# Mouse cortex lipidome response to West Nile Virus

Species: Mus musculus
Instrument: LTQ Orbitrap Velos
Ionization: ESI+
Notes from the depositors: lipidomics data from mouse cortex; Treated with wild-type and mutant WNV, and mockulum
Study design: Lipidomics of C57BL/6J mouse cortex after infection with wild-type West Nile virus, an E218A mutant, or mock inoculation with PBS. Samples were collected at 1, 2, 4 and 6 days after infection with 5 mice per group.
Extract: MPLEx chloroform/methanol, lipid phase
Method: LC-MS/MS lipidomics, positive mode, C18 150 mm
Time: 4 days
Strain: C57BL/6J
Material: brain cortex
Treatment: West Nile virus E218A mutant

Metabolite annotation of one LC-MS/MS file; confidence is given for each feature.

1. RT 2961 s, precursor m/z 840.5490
| 184.018 | 99 |
| 652.598 | 34 |
| 653.554 | 225 | = C46H71NO+•
| 654.501 | 101 |
| 655.561 | 444 |
| 697.550 | 72 |
| 698.588 | 118 | = C48H76NO2+
| 699.532 | 999 |
| 742.576 | 57 | = C49H76NO4+
Result: Level 3: PE 44:10 | C49H78NO8P | [M+H]+.

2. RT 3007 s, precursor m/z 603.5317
| 95.085 | 923 | = C7H11+
| 97.101 | 481 | = C7H13+
| 109.101 | 622 | = C8H13+
| 111.117 | 269 | = C8H15+
| 121.101 | 680 | = C9H13+
| 123.117 | 264 | = C9H15+
| 135.117 | 630 | = C10H15+
| 149.132 | 313 | = C11H17+
| 265.252 | 542 | = C18H33O+
| 603.534 | 999 | = C39H71O4+ (precursor)
Result: C39H71O4+; most likely C39H72O5 as [M+H-H2O]+. No structure assigned. Class: Glycerolipids.

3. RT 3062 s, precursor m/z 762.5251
| 95.085 | 51 | = C7H11+
| 159.977 | 110 |
| 184.073 | 999 |
| 185.077 | 110 |
| 186.077 | 61 |
| 265.252 | 109 | = C18H33O+
| 577.518 | 891 | = C37H69O4+
| 603.534 | 796 | = C39H71O4+
| 621.486 | 265 | = C34H70O7P+
| 625.515 | 189 | = C34H74O7P+
Result: [M+H]+ of PS 34:1, C40H76NO10P (rule-based lipid annotation).
